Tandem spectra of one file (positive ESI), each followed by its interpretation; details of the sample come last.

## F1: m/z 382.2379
#1 74.0601;4 = C3H8NO+
#2 81.0699;10 = C6H9+
#3 95.0856;3 = C7H11+
#4 98.0237;9 = C4H4NO2+
#5 100.0393;4 = C4H6NO2+
#6 119.0856;3 = C9H11+
#7 144.0656;3 = C6H10NO3+
#8 145.1012;4 = C11H13+
#9 157.1012;3 = C12H13+
#10 171.1167;3 = C13H15+
#11 173.1324;3 = C13H17+
#12 183.1170;4 = C14H15+
#13 197.1327;4 = C15H17+
#14 199.1482;8 = C15H19+
#15 211.1481;5 = C16H19+
#16 213.1636;4 = C16H21+
#17 227.1433;5 = C16H19O+
#18 239.1795;15 = C18H23+
#19 240.1874;5 = C18H24+•
#20 241.1949;4 = C18H25+
#21 258.1489;6 = C16H20NO2+
#22 270.1489;9 = C17H20NO2+
#23 279.1743;6 = C20H23O+
#24 281.1899;7 = C20H25O+
#25 282.1489;5 = C18H20NO2+
#26 288.1594;5 = C17H22NO3+ loss of C7H10
#27 296.1645;10 = C19H22NO2+ loss of C5H10O
#28 300.1594;3 = C18H22NO3+ loss of C6H10
#29 302.1749;12 = C18H24NO3+ loss of C6H8
#30 307.1692;5 = C21H23O2+ loss of C3H9NO
#31 314.1750;19 = C19H24NO3+ loss of C5H8
#32 315.1779;3
#33 338.2114;15 = C22H28NO2+ loss of C2H4O
#34 340.1904;9 = C21H26NO3+ loss of C3H6
#35 364.2270;3 = C24H30NO2+ loss of H2O
#36 382.2374;100 = precursor
Which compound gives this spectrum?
Ion formula C24H32NO3+; adduct and structure open. Observed at 7.3 min.

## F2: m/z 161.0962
#1 67.0544;1 = C5H7+ loss of C6H6O
#2 69.0701;1 = C5H9+ loss of C6H4O
#3 72.0808;1
#4 79.0543;1 = C6H7+ loss of C5H6O
#5 81.0699;1 = C6H9+ loss of C5H4O
#6 91.0542;5 = C7H7+ loss of C4H6O
#7 93.0699;2 = C7H9+ loss of C4H4O
#8 95.0855;1 = C7H11+ loss of C4H2O
#9 100.0755;1
#10 105.0700;9 = C8H9+ loss of C3H4O
#11 107.0492;3 = C7H7O+ loss of C4H6
#12 114.0918;1
#13 119.0491;1 = C8H7O+ loss of C3H6
#14 119.0856;6 = C9H11+ loss of C2H2O
#15 120.0447;2
#16 120.0810;2
#17 121.0648;2 = C8H9O+ loss of C3H4
#18 132.0574;1
#19 133.0649;10 = C9H9O+ loss of C2H4
#20 133.1012;8 = C10H13+ loss of CO
#21 134.0684;1
#22 134.1048;1
#23 143.0854;1 = C11H11+ loss of H2O
#24 146.0727;4 = C10H10O+•
#25 159.0806;1
#26 161.0961;100 = precursor
What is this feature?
The ion is best explained as C11H13O+. Observed at 7.2 min.

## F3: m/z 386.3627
#1 56.0498;4 = C3H6N+
#2 57.0702;3
#3 60.0447;100 = C2H6NO+
#4 67.0544;2
#5 69.0701;3
#6 71.0856;4 = C5H11+
#7 74.0601;14 = C3H8NO+
#8 81.0699;3
#9 83.0856;3
#10 95.0855;5 = C7H11+
#11 109.1012;2
#12 130.1228;41 = C7H16NO+
#13 252.2687;4 = C17H34N+
#14 264.2687;5
#15 270.2794;7 = C17H36NO+
#16 282.2792;38 = C18H36NO+
#17 283.2827;5
#18 300.2897;55 = C18H38NO2+ loss of C5H10O
#19 301.2932;7
#20 368.3525;4
#21 386.3628;61 = precursor
Identity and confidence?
Ion formula C23H48NO3+; adduct and structure open. Observed at 7.2 min.

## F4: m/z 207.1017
#1 105.0700;2
#2 133.0649;31 = C9H9O+ loss of C3H6O2
#3 135.0441;100 = C8H7O2+ loss of C4H8O
#4 136.0475;5
#5 143.0856;4 = C11H11+ loss of CH2O2 + H2O
#6 145.0648;8 = C10H9O+ loss of C2H6O2
#7 147.0805;7 = C10H11O+ loss of C2H4O2
#8 159.0804;2
#9 161.0961;21 = C11H13O+ loss of CH2O2
#10 171.0804;11 = C12H11O+ loss of 2 H2O
#11 189.0911;8 = C12H13O2+ loss of H2O
#12 207.1015;5 = precursor
What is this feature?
Ion formula C12H15O3+; adduct and structure open. Observed at 7.2 min.

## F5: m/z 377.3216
#1 55.0546;4 = C4H7+
#2 57.0702;21 = C4H9+
#3 67.0544;6 = C5H7+
#4 69.0700;100 = C5H9+
#5 70.0734;4
#6 71.0856;4
#7 72.0808;5
#8 81.0700;20 = C6H9+
#9 83.0856;30 = C6H11+
#10 93.0699;4
#11 95.0856;9 = C7H11+
#12 107.0856;6 = C8H11+
#13 109.1013;8 = C8H13+
#14 118.0863;6
#15 121.1012;5
#16 123.1169;5 = C9H15+
#17 125.1325;12 = C9H17+
#18 145.1013;4
#19 155.0856;5 = C12H11+
#20 157.1013;23 = C12H13+
#21 159.1171;9 = C12H15+
#22 171.1172;4 = C13H15+
#23 183.1170;10 = C14H15+
#24 185.1326;3
#25 195.1170;4 = C15H15+
#26 197.1324;6 = C15H17+
#27 199.1483;7 = C15H19+
#28 209.1325;5 = C16H17+
#29 211.1483;6 = C16H19+
#30 223.1482;4 = C17H19+
#31 225.1640;4 = C17H21+
#32 251.1793;17 = C19H23+
#33 252.1865;12 = C19H24+•
#34 253.1955;12 = C19H25+
#35 293.2264;11 = C22H29+ loss of C6H12
#36 377.3206;74 = precursor
What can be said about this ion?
Ion formula C28H41+; adduct and structure open. Likely class: Steroids and steroid derivatives. Observed at 7.3 min.

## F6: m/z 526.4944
#1 127.1117;5 = C8H15O+
#2 184.1696;100 = C11H22NO+
#3 185.1730;5
#4 326.3051;6 = C20H40NO2+
#5 508.4836;2
#6 509.4683;3
#7 526.4941;95 = precursor
What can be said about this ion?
C31H64N3O3+; most likely C31H63N3O3 as [M+H]+. No structure assigned. Observed at 7.3 min.
Structure candidates for C31H63N3O3 [M+H]+, most likely first: CCCCCCCC(=O)NCCCNCCCCNC(=O)CCCCCCCCCCCCCCCO (in silico) 0.06 | CCCCCCCCCCCCCC(O)CC(=O)NCCCCNCCCNC(=O)CCCCCCC (in silico) 0.04 | none of these 0.90

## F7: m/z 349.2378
#1 67.0544;13 = C5H7+
#2 69.0700;20 = C5H9+
#3 81.0700;48 = C6H9+
#4 85.0648;15 = C5H9O+
#5 93.0700;12 = C7H9+
#6 95.0492;31 = C6H7O+
#7 95.0856;37 = C7H11+
#8 99.0805;14 = C6H11O+
#9 107.0855;22 = C8H11+
#10 109.1013;65 = C8H13+
#11 110.1046;10
#12 119.0857;15 = C9H11+
#13 121.1012;26
#14 123.0441;43 = C7H7O2+
#15 123.1168;13 = C9H15+
#16 133.1014;14 = C10H13+
#17 135.1170;21 = C10H15+
#18 141.0547;47 = C7H9O3+
#19 145.1011;10 = C11H13+
#20 147.1169;14 = C11H15+
#21 149.1326;14 = C11H17+
#22 185.0962;15 = C13H13O+
#23 189.1641;16 = C14H21+
#24 191.1798;19 = C14H23+
#25 203.1069;19 = C13H15O2+
#26 203.1796;26 = C15H23+
#27 209.1902;22 = C14H25O+
#28 213.1276;11
#29 221.1171;41 = C13H17O3+
#30 225.1274;10
#31 251.1635;11 = C15H23O3+ loss of C6H10O
#32 295.2053;20 = C21H27O+ loss of 3 H2O
#33 313.2162;42 = C21H29O2+ loss of 2 H2O
#34 330.2142;12
#35 331.2267;64 = C21H31O3+ loss of H2O
#36 349.2371;100 = precursor
What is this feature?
Ion formula C21H33O4+; adduct and structure open. Observed at 7.3 min.

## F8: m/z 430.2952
#1 69.0700;7 = C5H9+
#2 81.0699;5 = C6H9+
#3 95.0855;6 = C7H11+
#4 97.0648;16 = C6H9O+
#5 105.0699;5 = C8H9+
#6 107.0856;4 = C8H11+
#7 109.0648;9
#8 109.1012;5 = C8H13+
#9 119.0855;6 = C9H11+
#10 121.1012;5
#11 145.1013;4 = C11H13+
#12 147.1169;4 = C11H15+
#13 161.1325;19 = C12H17+
#14 163.1482;7 = C12H19+
#15 170.1176;31 = C9H16NO2+
#16 171.1174;5 = C13H15+
#17 182.1176;27 = C10H16NO2+
#18 196.0968;8 = C10H14NO3+
#19 196.1335;6 = C11H18NO2+
#20 213.1638;6 = C16H21+
#21 214.1074;100 = C10H16NO4+
#22 215.1107;7
#23 225.1637;6 = C17H21+
#24 253.1951;9
#25 271.2058;54
#26 272.2094;4
#27 316.2269;7 = C20H30NO2+
#28 340.2271;12 = C22H30NO2+ loss of C4H10O2
#29 355.2124;4
#30 358.2376;12 = C22H32NO3+ loss of C4H8O
#31 384.2890;5 = C25H38NO2+ loss of CH2O2
#32 388.2843;6 = C24H38NO3+ loss of C2H2O
#33 394.2741;19 = C26H36NO2+ loss of 2 H2O
#34 412.2847;86 = C26H38NO3+ loss of H2O
#35 413.2957;21
#36 430.2952;23 = precursor
What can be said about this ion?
Level 3: C26H39NO4 | [M+H]+ | CCC(C)c1c(O)c(C(=O)C2C3C(C)CC(C)CC3C=CC2C2(C)OC2C)c(O)n1C or isomer. Observed at 7.3 min.

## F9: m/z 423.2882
#1 55.0546;7 = C4H7+
#2 57.0703;9 = C4H9+
#3 69.0700;29 = C5H9+
#4 71.0857;14 = C5H11+
#5 81.0700;20 = C6H9+
#6 83.0856;16 = C6H11+
#7 93.0700;9 = C7H9+
#8 95.0856;21 = C7H11+
#9 97.1013;9 = C7H13+
#10 107.0856;18 = C8H11+
#11 109.1013;11 = C8H13+
#12 111.0805;6 = C7H11O+
#13 121.1013;11
#14 123.1169;15 = C9H15+
#15 135.1171;8 = C10H15+
#16 137.1325;13 = C10H17+
#17 149.1325;6 = C11H17+
#18 163.1483;8 = C12H19+
#19 173.0963;16 = C12H13O+
#20 189.0913;11 = C12H13O2+
#21 213.1273;6 = C15H17O+
#22 223.1118;6 = C16H15O+
#23 225.1278;7 = C16H17O+
#24 237.1277;15 = C17H17O+
#25 241.1225;15 = C16H17O2+
#26 263.1433;8 = C19H19O+
#27 265.1589;7 = C19H21O+
#28 281.1541;12 = C19H21O2+
#29 293.1896;7 = C21H25O+
#30 303.1740;6
#31 382.2368;15
#32 382.2739;9
#33 387.2680;9 = C28H35O+ loss of 2 H2O
#34 405.2786;18 = C28H37O2+ loss of H2O
#35 406.2793;8
#36 423.2892;100 = precursor
Which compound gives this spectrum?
Ion formula C28H39O3+; adduct and structure open. Observed at 7.3 min.

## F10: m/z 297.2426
#1 55.0545;10 = C4H7+
#2 57.0702;18 = C4H9+
#3 67.0544;38 = C5H7+
#4 69.0700;28 = C5H9+
#5 71.0856;41 = C5H11+
#6 79.0543;13 = C6H7+
#7 81.0699;58 = C6H9+
#8 83.0855;29 = C6H11+
#9 85.1012;14 = C6H13+
#10 93.0699;25 = C7H9+
#11 95.0856;63 = C7H11+
#12 97.1012;19 = C7H13+
#13 99.0805;39 = C6H11O+
#14 107.0856;25 = C8H11+
#15 109.1012;39 = C8H13+
#16 113.0961;11 = C7H13O+
#17 121.1012;30
#18 123.1168;19 = C9H15+
#19 133.1012;10 = C10H13+
#20 135.1169;27 = C10H15+
#21 137.1326;12 = C10H17+
#22 147.1168;25 = C11H15+
#23 149.1326;16 = C11H17+
#24 153.1274;21 = C10H17O+
#25 163.1481;12 = C12H19+
#26 165.1274;11 = C11H17O+
#27 169.1223;20 = C10H17O2+
#28 169.1587;14 = C11H21O+
#29 183.1381;25 = C11H19O2+
#30 233.2266;18 = C17H29+ loss of CH2O2 + H2O
#31 243.2110;17 = C18H27+ loss of 3 H2O
#32 261.2214;28 = C18H29O+ loss of 2 H2O
#33 278.2197;20
#34 279.2319;100 = C18H31O2+ loss of H2O
#35 280.2357;11
#36 297.2437;10 = precursor
Identity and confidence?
Ion formula C18H33O3+; adduct and structure open. Observed at 7.2 min.

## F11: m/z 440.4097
#1 57.0702;3 = C4H9+
#2 62.0603;14 = C2H8NO+
#3 81.0699;3
#4 83.0855;1
#5 84.0808;3 = C5H10N+
#6 85.0648;6 = C5H9O+
#7 102.0914;15 = C5H12NO+
#8 123.1168;4 = C9H15+
#9 184.1696;1
#10 201.1639;2
#11 283.2631;38 = C18H35O2+
#12 284.2665;5
#13 300.2896;11 = C18H38NO2+
#14 301.2931;1
#15 340.3208;65 = C21H42NO2+
#16 341.3242;9
#17 384.3473;2
#18 440.4095;100 = precursor
Annotation?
C27H54NO3+; most likely C27H53NO3 as [M+H]+. No structure assigned. Likely class: Fatty Acyls. Observed at 7.3 min.
Structure candidates for C27H53NO3 [M+H]+, most likely first: CCCCCCCCCCCCCCCC(=O)OCCN1C(C)(C)CC(O)CC1(C)C (in silico) 0.20 | none of these 0.80

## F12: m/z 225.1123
#1 125.0597;2
#2 133.0649;25 = C9H9O+ loss of C3H8O3
#3 135.0441;100 = C8H7O2+ loss of C4H10O2
#4 136.0475;5
#5 139.0755;3
#6 143.0855;3
#7 145.0648;8 = C10H9O+ loss of C2H8O3
#8 147.0805;4
#9 161.0961;11 = C11H13O+ loss of CH2O2 + H2O
#10 167.0703;2
#11 171.0804;12 = C12H11O+ loss of 3 H2O
#12 184.0969;24
#13 185.0598;6
#14 189.0910;8 = C12H13O2+ loss of 2 H2O
#15 207.1016;8 = C12H15O3+ loss of H2O
What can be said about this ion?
C12H17O4+; most likely C12H16O4 as [M+H]+. No structure assigned. Observed at 7.3 min.

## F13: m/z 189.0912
#1 69.0700;2
#2 81.0699;4 = C6H9+
#3 91.0541;3 = C7H7+ loss of C5H6O2
#4 93.0699;2 = C7H9+ loss of C5H4O2
#5 95.0855;6
#6 97.1012;3
#7 105.0700;9 = C8H9+ loss of C4H4O2
#8 107.0491;3 = C7H7O+ loss of C5H6O
#9 107.0855;4 = C8H11+ loss of C4H2O2
#10 109.1012;2
#11 117.0700;2 = C9H9+ loss of C3H4O2
#12 119.0855;9 = C9H11+ loss of C3H2O2
#13 121.1011;2
#14 125.0962;3
#15 128.0621;6 = C10H8+•
#16 131.0492;3 = C9H7O+ loss of C3H6O
#17 133.0650;4 = C9H9O+ loss of C3H4O
#18 133.1012;12 = C10H13+ loss of C2O2
#19 143.0856;19 = C11H11+ loss of CH2O2
#20 145.0649;27 = C10H9O+ loss of C2H4O
#21 146.0682;4
#22 147.0441;20 = C9H7O2+ loss of C3H6
#23 147.0805;27 = C10H11O+ loss of C2H2O
#24 147.1169;9
#25 148.0846;2
#26 149.0234;14
#27 149.0597;8 = C9H9O2+ loss of C3H4
#28 159.0804;3 = C11H11O+ loss of CH2O
#29 160.0841;3
#30 161.0603;2 = C10H9O2+ loss of C2H4
#31 161.0961;48 = C11H13O+ loss of CO
#32 161.1319;3
#33 162.0997;3
#34 171.0804;14 = C12H11O+ loss of H2O
#35 174.0676;6 = C11H10O2+•
#36 189.0911;100 = precursor
Which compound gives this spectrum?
Ion formula C12H13O2+; adduct and structure open. Observed at 7.2 min.

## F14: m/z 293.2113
#1 67.0544;4
#2 71.0856;10 = C5H11+
#3 79.0542;2
#4 81.0336;5 = C5H5O+
#5 81.0699;5 = C6H9+
#6 91.0542;2
#7 93.0699;4 = C7H9+
#8 95.0492;7 = C6H7O+
#9 95.0855;6 = C7H11+
#10 99.0805;10 = C6H11O+
#11 107.0855;3
#12 109.0648;6 = C7H9O+
#13 109.1012;3
#14 119.0856;3
#15 121.1011;2
#16 133.1012;3
#17 137.0598;8 = C8H9O2+
#18 137.0961;3
#19 141.0910;4
#20 151.1118;100 = C10H15O+
#21 152.1152;5
#22 159.1168;4 = C12H15+
#23 161.0960;3
#24 165.1275;7 = C11H17O+
#25 177.1274;11 = C12H17O+
#26 229.0859;3
#27 247.2059;2
#28 257.0808;13
#29 257.1901;2
#30 275.0915;3
#31 275.2007;10 = C18H27O2+ loss of H2O
#32 293.2112;73 = precursor
What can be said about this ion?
Ion formula C18H29O3+; adduct and structure open. Observed at 7.3 min.

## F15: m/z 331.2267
#1 67.0544;11 = C5H7+
#2 69.0700;15 = C5H9+
#3 81.0699;27 = C6H9+
#4 93.0699;14 = C7H9+
#5 95.0492;50 = C6H7O+
#6 95.0856;32 = C7H11+
#7 107.0856;28 = C8H11+
#8 109.1012;100 = C8H13+
#9 119.0857;11 = C9H11+
#10 121.1012;37
#11 123.0441;51 = C7H7O2+
#12 123.1168;12 = C9H15+
#13 125.0596;10 = C7H9O2+
#14 133.1012;13 = C10H13+
#15 135.1169;42 = C10H15+
#16 141.0546;58 = C7H9O3+
#17 147.1168;17 = C11H15+
#18 149.1325;17 = C11H17+
#19 152.0342;13
#20 161.0962;11 = C11H13O+
#21 163.1481;28 = C12H19+
#22 187.1481;14 = C14H19+
#23 188.0554;19
#24 189.1638;42 = C14H21+
#25 191.1795;51 = C14H23+
#26 203.1068;12 = C13H15O2+
#27 213.1276;13 = C15H17O+
#28 221.1168;20 = C13H17O3+
#29 231.1379;17 = C15H19O2+
#30 239.1429;12
#31 249.1479;16 = C15H21O3+ loss of C6H10
#32 295.2055;55 = C21H27O+ loss of 2 H2O
#33 304.1906;14
#34 313.2162;83 = C21H29O2+ loss of H2O
#35 314.2196;11
#36 331.2266;89 = precursor
What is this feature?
Ion formula C21H31O3+; adduct and structure open. Likely class: Prenol lipids. Observed at 7.3 min.

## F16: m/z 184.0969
#1 62.0603;2 = C2H8NO+
#2 67.0543;2 = C5H7+
#3 72.0809;2 = C4H10N+
#4 79.0543;1 = C6H7+
#5 81.0699;7 = C6H9+
#6 83.0491;2 = C5H7O+
#7 93.0700;2 = C7H9+ loss of C2H5NO3
#8 95.0855;3 = C7H11+ loss of C2H3NO3
#9 97.0648;4 = C6H9O+ loss of C3H5NO2
#10 111.0805;2 = C7H11O+ loss of C2H3NO2
#11 114.0915;1
#12 121.0648;3 = C8H9O+ loss of CH5NO2
#13 121.1012;6
#14 123.0440;2 = C7H7O2+ loss of C2H7NO
#15 123.0804;2 = C8H11O+ loss of CH3NO2
#16 123.1168;3
#17 124.0758;3 = C7H10NO+ loss of C2H4O2
#18 125.0234;2 = C6H5O3+ loss of C3H9N
#19 125.0598;26 = C7H9O2+ loss of C2H5NO
#20 129.0699;3
#21 139.0754;34 = C8H11O2+ loss of CH3NO
#22 140.0789;2
#23 141.0546;13 = C7H9O3+ loss of C2H5N
#24 142.0500;6 = C6H8NO3+ loss of C3H6
#25 142.0864;4 = C7H12NO2+ loss of C2H2O
#26 143.0340;2
#27 149.0961;2
#28 157.0651;5
#29 157.0858;5 = C8H13O3+ loss of HCN
#30 165.0911;2
#31 166.0860;9 = C9H12NO2+ loss of H2O
#32 166.1225;2
#33 167.0703;21 = C9H11O3+ loss of NH3
#34 167.1066;5
#35 168.0738;1
#36 184.0968;100 = precursor
Annotation?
C9H14NO3+; most likely C9H13NO3 as [M+H]+. No structure assigned. Observed at 7.2 min.
Structure candidates for C9H13NO3 [M+H]+, most likely first: 3-Aipta, CC(=O)C1=C(O)C(C(C)C)NC1=O 0.20 | none of these 0.80

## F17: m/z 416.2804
#1 58.0654;32 = C3H8N+
#2 60.0447;9 = C2H6NO+
#3 67.0544;21 = C5H7+
#4 69.0700;15 = C5H9+
#5 81.0699;36 = C6H9+
#6 93.0699;12 = C7H9+
#7 95.0856;31 = C7H11+
#8 106.0651;10 = C7H8N+
#9 107.0855;13 = C8H11+
#10 109.1012;16 = C8H13+
#11 119.0856;29 = C9H11+
#12 121.1011;13
#13 123.1169;11 = C9H15+
#14 132.0808;10 = C9H10N+
#15 134.0601;18 = C8H8NO+
#16 134.0963;11 = C9H12N+
#17 135.1170;10 = C10H15+
#18 150.0550;81 = C8H8NO2+
#19 151.1118;15 = C10H15O+
#20 159.1167;11 = C12H15+
#21 161.1325;10 = C12H17+
#22 164.0342;39 = C8H6NO3+
#23 173.1328;11 = C13H17+
#24 186.0912;9 = C12H12NO+
#25 188.0557;19
#26 200.0916;18 = C9H14NO4+
#27 220.1332;28 = C13H18NO2+
#28 229.1950;8 = C17H25+
#29 256.1337;10 = C16H18NO2+
#30 271.2055;14 = C19H27O+
#31 312.1705;13
#32 362.2473;9 = C25H32NO+ loss of 3 H2O
#33 380.2586;100 = C25H34NO2+ loss of 2 H2O
#34 381.2615;14
#35 398.2701;76 = C25H36NO3+ loss of H2O
#36 399.2743;13
Annotation?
Ion formula probably C25H38NO4+. Observed at 7.2 min.

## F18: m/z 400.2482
#1 55.0546;5
#2 79.0543;9 = C6H7+
#3 81.0699;11 = C6H9+
#4 84.0444;15 = C4H6NO+
#5 93.0699;9 = C7H9+
#6 95.0856;9 = C7H11+
#7 105.0699;23 = C8H9+
#8 107.0855;19 = C8H11+
#9 109.1012;8 = C8H13+
#10 119.0856;9 = C9H11+
#11 121.1012;7
#12 131.0856;7 = C10H11+
#13 133.1012;7 = C10H13+
#14 144.0656;7
#15 145.1012;31 = C11H13+
#16 147.1169;5 = C11H15+
#17 152.0343;9 = C7H6NO3+
#18 152.0707;7 = C8H10NO2+
#19 156.0654;6 = C7H10NO3+
#20 159.1168;13 = C12H15+
#21 163.1481;6 = C12H19+
#22 173.1326;6 = C13H17+
#23 178.0862;16 = C10H12NO2+
#24 182.0813;8 = C9H12NO3+
#25 188.0555;11
#26 196.0969;38 = C10H14NO3+
#27 200.0918;6
#28 201.1638;100 = C15H21+
#29 202.1673;10
#30 229.1954;7
#31 231.2108;5
#32 302.1750;5 = C18H24NO3+ loss of C6H10O
#33 332.1854;7 = C19H26NO4+ loss of C5H8
#34 356.2223;6
#35 382.2375;22 = C24H32NO3+ loss of H2O
#36 400.2480;40 = precursor
What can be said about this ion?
Level 2: Altersetin | C24H33NO4 | [M+H]+ | CC=CC=CC1C=CC2CC(C)CCC2C1(C)C(O)=C1C(=O)C(C(C)O)N=C1O The spectrum does not separate it from CC=CC=CC1C=CC2CC(C)CCC2C1(C)C(=O)c1c(O)[nH]c(C(C)O)c1O. Compound class: Organoheterocyclic compounds > Pyrrolines. Observed at 7.3 min.

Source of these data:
Organism: Alternaria
Acquired on: Q Exactive
Time: 3 weeks
Method: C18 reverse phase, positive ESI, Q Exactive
Material: fungal culture extract
Extract: ethyl acetate
Data set: Chemical and Genetic Fungal Diversity
